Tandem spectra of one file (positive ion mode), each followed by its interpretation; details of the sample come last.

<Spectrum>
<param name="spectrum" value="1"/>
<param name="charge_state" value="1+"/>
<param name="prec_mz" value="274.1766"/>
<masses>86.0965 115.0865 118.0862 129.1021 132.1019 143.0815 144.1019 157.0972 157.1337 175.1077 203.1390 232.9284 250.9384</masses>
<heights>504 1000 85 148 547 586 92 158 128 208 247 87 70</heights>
<assignment>"C5H12N+" "C5H11N2O+" "C5H12NO2+" "C6H13N2O+" "C6H14NO2+" "C6H11N2O2+" "C7H14NO2+" "C7H13N2O2+" "C8H17N2O+" "C7H15N2O3+ (loss of C5H9NO)" "C9H19N2O3+ (loss of C3H5NO)" "" ""</assignment>
</Spectrum>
Ion C12H24N3O4+, likely [M+H]+ of C12H23N3O4; structure open. Confidence 0.97. RT 1.0 min.
Candidates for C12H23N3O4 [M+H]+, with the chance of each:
- Ala-Ala-Leu, CC(C)CC(NC(=O)C(C)NC(=O)C(C)N)C(=O)O: 19%
- Ala-Ala-Ile, CCC(C)C(NC(=O)C(C)NC(=O)C(C)N)C(=O)O: 14%
- something else: 67%

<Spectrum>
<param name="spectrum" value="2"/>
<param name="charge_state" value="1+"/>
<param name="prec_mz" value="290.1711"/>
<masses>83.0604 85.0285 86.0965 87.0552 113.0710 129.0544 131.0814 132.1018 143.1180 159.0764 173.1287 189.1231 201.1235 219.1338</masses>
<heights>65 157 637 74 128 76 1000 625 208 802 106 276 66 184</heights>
<assignment>"C4H7N2+" "C4H5O2+" "C5H12N+" "C3H7N2O+" "C5H9N2O+" "C6H9O3+" "C5H11N2O2+" "C6H14NO2+" "C7H15N2O+" "C6H11N2O3+" "C8H17N2O2+" "C8H17N2O3+" "C9H17N2O3+ (loss of C3H7NO2)" "C9H19N2O4+ (loss of C3H5NO)"</assignment>
</Spectrum>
Ion C12H24N3O5+, likely [M+H]+ of C12H23N3O5; structure open. Confidence 0.97. RT 1.0 min.
Candidates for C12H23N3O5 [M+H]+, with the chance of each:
- Thr-Gly-Leu, CC(C)CC(NC(=O)CNC(=O)C(N)C(C)O)C(=O)O: 6%
- Thr-Gly-Ile, CCC(C)C(NC(=O)CNC(=O)C(N)C(C)O)C(=O)O: 4%
- something else: 90%

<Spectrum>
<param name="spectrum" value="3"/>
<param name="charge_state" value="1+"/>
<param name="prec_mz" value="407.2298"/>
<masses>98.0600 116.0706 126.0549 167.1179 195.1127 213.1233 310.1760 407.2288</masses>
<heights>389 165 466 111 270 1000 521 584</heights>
<assignment>"C5H8NO+" "C5H10NO2+" "C6H8NO2+" "C9H15N2O+" "C10H15N2O2+" "C10H17N2O3+" "C15H24N3O4+ (loss of C5H7NO)" "C20H31N4O5+ precursor"</assignment>
</Spectrum>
Ion C20H31N4O5+, likely [M+H]+ of C20H30N4O5; structure open. Confidence 0.99. RT 1.0 min.
Candidates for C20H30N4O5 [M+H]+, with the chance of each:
- O=C(O)C1CCCN1C(=O)C1CCCN1C(=O)C1CCCN1C(=O)C1CCCN1 (in silico): 22%
- O=C(OC(=O)C1CCCN1C(=O)C1CCCN1)C1CCCN1C(=O)C1CCCN1: 4%
- something else: 74%

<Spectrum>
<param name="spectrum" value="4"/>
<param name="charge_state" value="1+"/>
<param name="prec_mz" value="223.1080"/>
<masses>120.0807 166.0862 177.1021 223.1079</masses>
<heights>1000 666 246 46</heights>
<assignment>"C8H10N+ phenylalanine immonium" "C9H12NO2+ from *NC(Cc1ccccc1)C(=O)O" "C10H13N2O+ (loss of CH2O2)" "C11H15N2O3+ precursor"</assignment>
</Spectrum>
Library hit: Glycyl-L-phenylalanine; C11H14N2O3; [M+H]+; c1cccc(CC(NC(=O)CN)C(=O)O)c1. RT 1.0 min.

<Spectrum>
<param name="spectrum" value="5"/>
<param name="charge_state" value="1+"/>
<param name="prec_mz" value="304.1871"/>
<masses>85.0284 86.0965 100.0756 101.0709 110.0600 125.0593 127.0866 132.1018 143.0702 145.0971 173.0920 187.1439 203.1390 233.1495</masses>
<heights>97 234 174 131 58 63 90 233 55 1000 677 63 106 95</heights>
<assignment>"C4H5O2+" "C5H12N+" "C5H10NO+" "C4H9N2O+" "C6H8NO+" "C7H9O2+" "C6H11N2O+" "C6H14NO2+" "C7H11O3+" "C6H13N2O2+" "C7H13N2O3+" "C9H19N2O2+" "C9H19N2O3+" "C10H21N2O4+ (loss of C3H5NO)"</assignment>
</Spectrum>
Ion C13H26N3O5+, likely [M+H]+ of C13H25N3O5; structure open. Confidence 0.98. RT 1.0 min.
Candidates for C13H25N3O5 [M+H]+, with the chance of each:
- Ala-Thr-Leu, CC(C)CC(NC(=O)C(NC(=O)C(C)N)C(C)O)C(=O)O: 11%
- Thr-Ala-Leu, CC(C)CC(NC(=O)C(C)NC(=O)C(N)C(C)O)C(=O)O: 6%
- Ala-Thr-Ile, CCC(C)C(NC(=O)C(NC(=O)C(C)N)C(C)O)C(=O)O: 4%
- something else: 79%

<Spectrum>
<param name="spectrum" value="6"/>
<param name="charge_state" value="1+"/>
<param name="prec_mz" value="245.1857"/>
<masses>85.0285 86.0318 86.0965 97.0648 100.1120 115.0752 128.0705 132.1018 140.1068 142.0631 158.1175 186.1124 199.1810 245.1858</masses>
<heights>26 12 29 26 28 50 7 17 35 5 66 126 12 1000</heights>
<assignment>"C4H5O2+" "" "C5H12N+" "C6H9O+" "C6H14N+" "C6H11O2+" "C6H10NO2+" "C6H14NO2+" "C8H14NO+" "" "C8H16NO2+ (loss of C4H9NO)" "C9H16NO3+ (loss of C3H9N)" "C11H23N2O+ (loss of CH2O2)" "C12H25N2O3+ precursor"</assignment>
</Spectrum>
The ion is C12H25N2O3+. Confidence 0.99. RT 1.0 min.

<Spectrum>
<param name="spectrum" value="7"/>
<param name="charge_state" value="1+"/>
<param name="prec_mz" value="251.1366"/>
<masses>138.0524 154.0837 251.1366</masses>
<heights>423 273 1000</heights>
<assignment>"C5H9NNaO2+" "C6H13NNaO2+ (loss of C5H7NO)" "C11H20N2NaO3+ precursor"</assignment>
</Spectrum>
Ion C11H20N2NaO3+, likely [M+Na]+ of C11H20N2O3; structure open. Likely class: Carboxylic acids and derivatives. Confidence 0.98. RT 1.0 min.
Candidates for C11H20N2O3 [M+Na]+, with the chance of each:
- Leucylproline, CC(C)CC(N)C(=O)N1CCCC1C(=O)O: 14%
- H-Ile-Pro-OH, CCC(C)C(N)C(=O)N1CCCC1C(=O)O: 8%
- Pro-ile, CCC(C)C(NC(=O)C1CCCN1)C(=O)O: 6%
- something else: 72%

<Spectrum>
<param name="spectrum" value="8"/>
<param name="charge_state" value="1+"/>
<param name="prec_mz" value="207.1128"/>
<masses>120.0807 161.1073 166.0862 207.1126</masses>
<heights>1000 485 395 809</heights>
<assignment>"C8H10N+ (loss of C3H5NO2)" "C10H13N2+ (loss of CH2O2)" "C9H12NO2+ (loss of C2H3N)" "C11H15N2O2+ precursor"</assignment>
</Spectrum>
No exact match. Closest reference: N-acetylphenylalanine, CC(O)=NC(Cc1ccccc1)C(=O)O ([M+H]+ 208.0968), shifted by -0.9840 (+HN -O). That gives C11H14N2O2 ([M+H]+). Reads as O replaced by NH (such as acid to amide). Treat the relationship as a lead only. RT 1.0 min.

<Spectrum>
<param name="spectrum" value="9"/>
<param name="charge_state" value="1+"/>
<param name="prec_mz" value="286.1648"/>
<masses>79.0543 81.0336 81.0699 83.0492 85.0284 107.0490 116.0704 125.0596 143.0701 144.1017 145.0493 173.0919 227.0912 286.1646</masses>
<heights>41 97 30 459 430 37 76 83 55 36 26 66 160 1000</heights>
<assignment>"C6H7+" "C5H5O+" "C6H9+" "C5H7O+" "C4H5O2+" "C7H7O+" "C5H10NO2+" "C7H9O2+" "C7H11O3+" "C7H14NO2+" "C6H9O4+" "" "C11H15O5+ (loss of C3H9N)" "C14H24NO5+ precursor"</assignment>
</Spectrum>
Level 3: CAR 7:2;O | C14H23NO5 | [M+H]+. RT 1.0 min.

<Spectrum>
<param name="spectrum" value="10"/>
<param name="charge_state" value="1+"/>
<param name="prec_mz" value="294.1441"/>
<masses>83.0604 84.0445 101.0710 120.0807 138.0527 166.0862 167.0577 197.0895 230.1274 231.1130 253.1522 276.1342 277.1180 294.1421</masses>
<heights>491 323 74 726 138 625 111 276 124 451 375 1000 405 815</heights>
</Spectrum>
Unassigned. RT 1.0 min.

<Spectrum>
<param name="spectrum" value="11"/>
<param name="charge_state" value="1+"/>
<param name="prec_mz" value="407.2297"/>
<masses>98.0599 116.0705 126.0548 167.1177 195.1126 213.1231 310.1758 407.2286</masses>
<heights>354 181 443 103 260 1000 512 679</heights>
<assignment>"C5H8NO+" "C5H10NO2+" "C6H8NO2+" "C9H15N2O+" "C10H15N2O2+" "C10H17N2O3+" "C15H24N3O4+ (loss of C5H7NO)" "C20H31N4O5+ precursor"</assignment>
</Spectrum>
Ion C20H31N4O5+, likely [M+H]+ of C20H30N4O5; structure open. Confidence 0.99. RT 1.1 min.
Candidates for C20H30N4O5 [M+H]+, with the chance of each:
- O=C(O)C1CCCN1C(=O)C1CCCN1C(=O)C1CCCN1C(=O)C1CCCN1 (in silico): 22%
- O=C(OC(=O)C1CCCN1C(=O)C1CCCN1)C1CCCN1C(=O)C1CCCN1: 4%
- something else: 74%

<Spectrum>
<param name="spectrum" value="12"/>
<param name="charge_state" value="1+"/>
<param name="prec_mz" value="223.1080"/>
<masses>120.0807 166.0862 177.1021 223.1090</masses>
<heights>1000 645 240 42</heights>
<assignment>"C8H10N+ phenylalanine immonium" "C9H12NO2+ from *NC(Cc1ccccc1)C(=O)O" "C10H13N2O+ (loss of CH2O2)" "C11H15N2O3+ precursor"</assignment>
</Spectrum>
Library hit: Glycyl-L-phenylalanine; C11H14N2O3; [M+H]+; c1cccc(CC(NC(=O)CN)C(=O)O)c1. RT 1.1 min.

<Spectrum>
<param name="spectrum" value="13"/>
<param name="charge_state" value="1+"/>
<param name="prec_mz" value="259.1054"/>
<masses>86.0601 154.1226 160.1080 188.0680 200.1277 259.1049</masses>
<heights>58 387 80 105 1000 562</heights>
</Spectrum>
Not annotated. RT 1.1 min.

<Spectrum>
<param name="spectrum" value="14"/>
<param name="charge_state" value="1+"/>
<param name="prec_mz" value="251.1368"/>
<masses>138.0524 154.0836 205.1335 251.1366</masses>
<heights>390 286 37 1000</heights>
<assignment>"C5H9NNaO2+" "C6H13NNaO2+ (loss of C5H7NO)" "" "C11H20N2NaO3+ precursor"</assignment>
</Spectrum>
Ion C11H20N2NaO3+, likely [M+Na]+ of C11H20N2O3; structure open. Confidence 0.98. RT 1.1 min.
Candidates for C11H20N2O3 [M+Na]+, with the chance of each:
- Leucylproline, CC(C)CC(N)C(=O)N1CCCC1C(=O)O: 20%
- H-Ile-Pro-OH, CCC(C)C(N)C(=O)N1CCCC1C(=O)O: 13%
- Pro-ile, CCC(C)C(NC(=O)C1CCCN1)C(=O)O: 5%
- something else: 62%

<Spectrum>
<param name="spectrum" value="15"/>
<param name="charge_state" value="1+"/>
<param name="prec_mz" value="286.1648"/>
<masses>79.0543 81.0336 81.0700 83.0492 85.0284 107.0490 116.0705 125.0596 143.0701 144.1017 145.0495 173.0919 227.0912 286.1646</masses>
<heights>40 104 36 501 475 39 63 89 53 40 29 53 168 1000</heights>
<assignment>"C6H7+" "C5H5O+" "C6H9+" "C5H7O+" "C4H5O2+" "C7H7O+" "C5H10NO2+" "C7H9O2+" "C7H11O3+" "C7H14NO2+" "C6H9O4+" "" "C11H15O5+ (loss of C3H9N)" "C14H24NO5+ precursor"</assignment>
</Spectrum>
acylcarnitine; CAR 7:2;O; C14H23NO5; [M+H]+. RT 1.1 min.

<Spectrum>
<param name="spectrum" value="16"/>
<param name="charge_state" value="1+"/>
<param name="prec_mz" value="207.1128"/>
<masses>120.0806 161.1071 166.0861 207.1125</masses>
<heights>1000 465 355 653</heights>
<assignment>"C8H10N+ (loss of C3H5NO2)" "C10H13N2+ (loss of CH2O2)" "C9H12NO2+ (loss of C2H3N)" "C11H15N2O2+ precursor"</assignment>
</Spectrum>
The ion is C11H15N2O2+. Confidence 1.00. RT 1.1 min.

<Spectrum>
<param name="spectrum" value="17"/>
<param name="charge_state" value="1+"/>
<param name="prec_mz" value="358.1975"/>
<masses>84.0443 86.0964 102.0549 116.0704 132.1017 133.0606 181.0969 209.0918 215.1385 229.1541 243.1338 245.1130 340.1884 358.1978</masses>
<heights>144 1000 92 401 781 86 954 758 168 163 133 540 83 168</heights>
<assignment>"C4H6NO+" "C5H12N+" "C4H8NO2+" "C5H10NO2+" "C6H14NO2+" "C4H9N2O3+" "C9H13N2O2+" "C10H13N2O3+" "C10H19N2O3+" "C11H21N2O3+" "C11H19N2O4+" "C10H17N2O5+" "C16H26N3O5+ (loss of H2O)" "C16H28N3O6+ precursor"</assignment>
</Spectrum>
Ion C16H28N3O6+, likely [M+H]+ of C16H27N3O6; structure open. Confidence 0.97. RT 1.1 min.

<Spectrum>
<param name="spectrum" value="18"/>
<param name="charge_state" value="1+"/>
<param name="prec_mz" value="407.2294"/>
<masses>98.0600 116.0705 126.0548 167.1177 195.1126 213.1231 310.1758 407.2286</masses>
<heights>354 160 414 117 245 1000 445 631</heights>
<assignment>"C5H8NO+" "C5H10NO2+" "C6H8NO2+" "C9H15N2O+" "C10H15N2O2+" "C10H17N2O3+" "C15H24N3O4+ (loss of C5H7NO)" "C20H31N4O5+ precursor"</assignment>
</Spectrum>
Ion C20H31N4O5+, likely [M+H]+ of C20H30N4O5; structure open. Confidence 0.99. RT 1.2 min.
Candidates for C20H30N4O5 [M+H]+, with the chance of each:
- O=C(O)C1CCCN1C(=O)C1CCCN1C(=O)C1CCCN1C(=O)C1CCCN1 (in silico): 22%
- O=C(OC(=O)C1CCCN1C(=O)C1CCCN1)C1CCCN1C(=O)C1CCCN1: 4%
- something else: 74%

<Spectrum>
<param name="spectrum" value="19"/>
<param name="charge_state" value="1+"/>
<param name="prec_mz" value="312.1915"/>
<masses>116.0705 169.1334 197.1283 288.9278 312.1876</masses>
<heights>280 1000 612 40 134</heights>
<assignment>"C5H10NO2+" "C9H17N2O+" "C10H17N2O2+" "" ""</assignment>
</Spectrum>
Ion C15H26N3O4+, likely [M+H]+ of C15H25N3O4; structure open. Likely class: Carboxylic acids and derivatives. Confidence 0.99. RT 1.2 min.
Candidates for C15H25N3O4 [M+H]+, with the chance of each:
- Pro-Val-Pro, CC(C)C(NC(=O)C1CCCN1)C(=O)N1CCCC1C(=O)O: 48%
- Val-pro-pro, CC(C)C(N)C(=O)N1CCCC1C(=O)N1CCCC1C(=O)O: 11%
- something else: 41%

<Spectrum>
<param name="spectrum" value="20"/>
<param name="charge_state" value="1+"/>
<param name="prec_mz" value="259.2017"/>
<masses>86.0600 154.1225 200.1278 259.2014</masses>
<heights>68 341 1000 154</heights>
<assignment>"C4H8NO+" "C9H16NO+" "C10H18NO3+ (loss of C3H9N)" "C13H27N2O3+ precursor"</assignment>
</Spectrum>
The ion is C13H27N2O3+. Confidence 0.97. RT 1.2 min.
Candidates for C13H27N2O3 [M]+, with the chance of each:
- CCC(C)C(NC(=O)CCC[N+](C)(C)C)C(=O)O (in silico): 21%
- CC(C)CC(NC(=O)CCC[N+](C)(C)C)C(=O)O (in silico): 3%
- something else: 76%

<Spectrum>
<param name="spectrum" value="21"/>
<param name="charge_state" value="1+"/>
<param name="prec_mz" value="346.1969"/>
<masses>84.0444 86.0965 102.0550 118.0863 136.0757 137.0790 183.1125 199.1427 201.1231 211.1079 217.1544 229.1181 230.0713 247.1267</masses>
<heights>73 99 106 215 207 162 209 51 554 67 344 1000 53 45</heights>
<assignment>"C4H6NO+" "C5H12N+" "C4H8NO2+" "C5H12NO2+" "C8H10NO+" "" "C9H15N2O2+" "" "C9H17N2O3+" "C10H15N2O3+" "C10H21N2O3+" "C10H17N2O4+" "" ""</assignment>
</Spectrum>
Ion C15H28N3O6+, likely [M+H]+ of C15H27N3O6; structure open. Confidence 0.95. RT 1.2 min.
Candidates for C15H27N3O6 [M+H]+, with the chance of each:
- Glu-Val-Val, CC(C)C(NC(=O)C(NC(=O)C(N)CCC(=O)O)C(C)C)C(=O)O: 45%
- Val-Glu-Val, CC(C)C(N)C(=O)NC(CCC(=O)O)C(=O)NC(C(=O)O)C(C)C: 4%
- Leu-Asp-Val, CC(C)CC(N)C(=O)NC(CC(=O)O)C(=O)NC(C(=O)O)C(C)C: 3%
- something else: 48%

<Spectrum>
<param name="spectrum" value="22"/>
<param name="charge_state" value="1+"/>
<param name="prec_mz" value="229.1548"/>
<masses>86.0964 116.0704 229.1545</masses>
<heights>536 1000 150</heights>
<assignment>"C5H12N+" "C5H10NO2+" "C11H21N2O3+ precursor"</assignment>
</Spectrum>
Ion C11H21N2O3+, likely [M+H]+ of C11H20N2O3; structure open. Confidence 0.99. RT 1.2 min.
Candidates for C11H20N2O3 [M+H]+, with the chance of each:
- H-Ile-Pro-OH, CCC(C)C(N)C(=O)N1CCCC1C(=O)O: 29%
- Leucylproline, CC(C)CC(N)C(=O)N1CCCC1C(=O)O: 17%
- something else: 54%

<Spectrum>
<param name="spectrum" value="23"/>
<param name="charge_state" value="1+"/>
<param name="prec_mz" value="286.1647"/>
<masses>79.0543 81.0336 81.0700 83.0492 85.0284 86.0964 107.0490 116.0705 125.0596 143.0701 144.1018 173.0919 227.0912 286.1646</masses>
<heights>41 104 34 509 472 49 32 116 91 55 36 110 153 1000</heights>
<assignment>"C6H7+" "C5H5O+" "C6H9+" "C5H7O+" "C4H5O2+" "C5H12N+" "C7H7O+" "C5H10NO2+" "C7H9O2+" "C7H11O3+" "C7H14NO2+" "" "C11H15O5+ (loss of C3H9N)" "C14H24NO5+ precursor"</assignment>
</Spectrum>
Fragments are those of a acylcarnitine. Mass fits CAR 7:2;O, C14H23NO5, as [M+H]+. RT 1.2 min.

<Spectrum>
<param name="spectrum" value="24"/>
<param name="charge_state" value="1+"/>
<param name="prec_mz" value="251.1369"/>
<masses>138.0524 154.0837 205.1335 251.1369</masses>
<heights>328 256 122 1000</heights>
<assignment>"C5H9NNaO2+" "C6H13NNaO2+ (loss of C5H7NO)" "" "C11H20N2NaO3+ precursor"</assignment>
</Spectrum>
Ion C11H20N2NaO3+, likely [M+Na]+ of C11H20N2O3; structure open. Likely class: Carboxylic acids and derivatives. This ion alone may not settle the call. Confidence 0.93. RT 1.2 min.

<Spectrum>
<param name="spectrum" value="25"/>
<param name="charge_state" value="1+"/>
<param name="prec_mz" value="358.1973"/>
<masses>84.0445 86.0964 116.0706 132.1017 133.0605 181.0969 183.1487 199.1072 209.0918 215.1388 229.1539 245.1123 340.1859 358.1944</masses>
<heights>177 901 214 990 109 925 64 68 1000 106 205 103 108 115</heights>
<assignment>"C4H6NO+" "C5H12N+" "C5H10NO2+" "C6H14NO2+" "C4H9N2O3+" "C9H13N2O2+" "C10H19N2O+" "C9H15N2O3+" "C10H13N2O3+" "C10H19N2O3+" "C11H21N2O3+" "C10H17N2O5+" "C16H26N3O5+ (loss of H2O)" "C16H28N3O6+ precursor"</assignment>
</Spectrum>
Ion C16H28N3O6+, likely [M+H]+ of C16H27N3O6; structure open. Likely class: Carboxylic acids and derivatives. Confidence 0.99. RT 1.2 min.

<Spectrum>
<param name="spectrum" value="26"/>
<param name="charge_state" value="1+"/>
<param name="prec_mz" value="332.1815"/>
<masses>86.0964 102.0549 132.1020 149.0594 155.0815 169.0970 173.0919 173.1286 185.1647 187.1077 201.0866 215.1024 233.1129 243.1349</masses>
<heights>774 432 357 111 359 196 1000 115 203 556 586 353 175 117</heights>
<assignment>"C5H12N+" "C4H8NO2+" "C6H14NO2+" "C9H9O2+" "C7H11N2O2+" "C8H13N2O2+" "C7H13N2O3+" "C8H17N2O2+" "C10H21N2O+" "C8H15N2O3+" "C8H13N2O4+" "C9H15N2O4+" "C9H17N2O5+ (loss of C5H9NO)" "C11H19N2O4+ (loss of C3H7NO2)"</assignment>
</Spectrum>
Ion C14H26N3O6+, likely [M+H]+ of C14H25N3O6; structure open. Confidence 0.97. RT 1.2 min.
Candidates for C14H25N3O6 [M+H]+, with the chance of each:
- Glu-Ala-Leu, CC(C)CC(NC(=O)C(C)NC(=O)C(N)CCC(=O)O)C(=O)O: 8%
- Glu-Ala-Ile, CCC(C)C(NC(=O)C(C)NC(=O)C(N)CCC(=O)O)C(=O)O: 5%
- something else: 87%

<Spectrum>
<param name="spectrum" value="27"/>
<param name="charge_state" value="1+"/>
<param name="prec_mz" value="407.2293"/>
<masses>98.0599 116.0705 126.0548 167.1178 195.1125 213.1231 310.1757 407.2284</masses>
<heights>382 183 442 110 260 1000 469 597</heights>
<assignment>"C5H8NO+" "C5H10NO2+" "C6H8NO2+" "C9H15N2O+" "C10H15N2O2+" "C10H17N2O3+" "C15H24N3O4+ (loss of C5H7NO)" "C20H31N4O5+ precursor"</assignment>
</Spectrum>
Ion C20H31N4O5+, likely [M+H]+ of C20H30N4O5; structure open. Confidence 0.99. RT 1.3 min.
Candidates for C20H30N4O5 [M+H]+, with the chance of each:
- O=C(O)C1CCCN1C(=O)C1CCCN1C(=O)C1CCCN1C(=O)C1CCCN1 (in silico): 22%
- O=C(OC(=O)C1CCCN1C(=O)C1CCCN1)C1CCCN1C(=O)C1CCCN1: 4%
- something else: 74%

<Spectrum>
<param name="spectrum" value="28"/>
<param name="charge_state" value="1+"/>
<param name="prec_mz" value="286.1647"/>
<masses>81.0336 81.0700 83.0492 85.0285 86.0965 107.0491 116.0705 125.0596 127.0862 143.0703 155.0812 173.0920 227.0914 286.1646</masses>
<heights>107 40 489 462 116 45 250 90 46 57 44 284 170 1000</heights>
<assignment>"C5H5O+" "C6H9+" "C5H7O+" "C4H5O2+" "C5H12N+" "C7H7O+" "C5H10NO2+" "C7H9O2+" "" "C7H11O3+" "" "" "C11H15O5+ (loss of C3H9N)" "C14H24NO5+ precursor"</assignment>
</Spectrum>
acylcarnitine; CAR 7:2;O; C14H23NO5; [M+H]+. RT 1.3 min.

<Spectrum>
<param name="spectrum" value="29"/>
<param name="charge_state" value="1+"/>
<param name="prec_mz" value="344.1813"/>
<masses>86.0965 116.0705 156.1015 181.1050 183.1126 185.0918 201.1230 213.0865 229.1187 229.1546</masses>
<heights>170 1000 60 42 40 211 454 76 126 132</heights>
<assignment>"C5H12N+" "C5H10NO2+" "C8H14NO2+" "" "C9H15N2O2+" "C8H13N2O3+" "C9H17N2O3+" "C9H13N2O4+" "C10H17N2O4+" "C11H21N2O3+"</assignment>
</Spectrum>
Ion C15H26N3O6+, likely [M+H]+ of C15H25N3O6; structure open. Confidence 0.98. RT 1.3 min.

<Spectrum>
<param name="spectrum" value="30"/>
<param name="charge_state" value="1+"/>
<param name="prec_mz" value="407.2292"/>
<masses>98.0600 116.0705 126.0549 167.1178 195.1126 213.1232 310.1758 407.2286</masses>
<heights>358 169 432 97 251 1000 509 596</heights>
<assignment>"C5H8NO+" "C5H10NO2+" "C6H8NO2+" "C9H15N2O+" "C10H15N2O2+" "C10H17N2O3+" "C15H24N3O4+ (loss of C5H7NO)" "C20H31N4O5+ precursor"</assignment>
</Spectrum>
Ion C20H31N4O5+, likely [M+H]+ of C20H30N4O5; structure open. Confidence 0.99. RT 1.3 min.
Candidates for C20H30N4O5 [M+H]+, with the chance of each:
- O=C(O)C1CCCN1C(=O)C1CCCN1C(=O)C1CCCN1C(=O)C1CCCN1 (in silico): 22%
- O=C(OC(=O)C1CCCN1C(=O)C1CCCN1)C1CCCN1C(=O)C1CCCN1: 4%
- something else: 74%

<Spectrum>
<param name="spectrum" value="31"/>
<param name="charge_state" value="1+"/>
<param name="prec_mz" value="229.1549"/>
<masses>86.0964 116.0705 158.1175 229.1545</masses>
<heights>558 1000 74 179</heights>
<assignment>"C5H12N+" "C5H10NO2+" "C8H16NO2+ (loss of C3H5NO)" "C11H21N2O3+ precursor"</assignment>
</Spectrum>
The ion is C11H21N2O3+. Confidence 1.00. RT 1.4 min.

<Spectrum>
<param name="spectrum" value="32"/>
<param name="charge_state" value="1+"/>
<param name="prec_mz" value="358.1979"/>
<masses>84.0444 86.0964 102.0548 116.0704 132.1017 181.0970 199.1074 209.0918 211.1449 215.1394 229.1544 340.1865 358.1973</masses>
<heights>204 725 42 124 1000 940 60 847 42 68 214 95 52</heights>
<assignment>"C4H6NO+" "C5H12N+" "C4H8NO2+" "C5H10NO2+" "C6H14NO2+" "C9H13N2O2+" "C9H15N2O3+" "C10H13N2O3+" "C11H19N2O2+" "C10H19N2O3+" "C11H21N2O3+" "C16H26N3O5+ (loss of H2O)" "C16H28N3O6+ precursor"</assignment>
</Spectrum>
Ion C16H28N3O6+, likely [M+H]+ of C16H27N3O6; structure open. Confidence 1.00. RT 1.4 min.

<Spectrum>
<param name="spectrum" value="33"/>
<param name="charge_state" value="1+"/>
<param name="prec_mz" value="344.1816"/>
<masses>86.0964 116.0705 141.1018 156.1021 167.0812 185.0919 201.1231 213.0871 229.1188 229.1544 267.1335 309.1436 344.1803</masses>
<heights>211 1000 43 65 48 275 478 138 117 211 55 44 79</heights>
<assignment>"C5H12N+" "C5H10NO2+" "C7H13N2O+" "C8H14NO2+" "C8H11N2O2+" "C8H13N2O3+" "C9H17N2O3+" "C9H13N2O4+" "C10H17N2O4+" "C11H21N2O3+" "C13H19N2O4+ (loss of C2H7NO2)" "C15H21N2O5+ (loss of H2O + NH3)" "C15H26N3O6+ precursor"</assignment>
</Spectrum>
Ion C15H26N3O6+, likely [M+H]+ of C15H25N3O6; structure open. Confidence 0.99. RT 1.4 min.

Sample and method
Species: Tunicata
Instrument: Q Exactive
Preparation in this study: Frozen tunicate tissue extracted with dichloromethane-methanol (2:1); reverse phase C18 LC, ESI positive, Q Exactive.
This injection: material: tunicate tissue; extract: dichloromethane-methanol (2:1); method: C18 reverse phase, ESI positive, Q Exactive; strain: Didemnum sp - Orange
Project: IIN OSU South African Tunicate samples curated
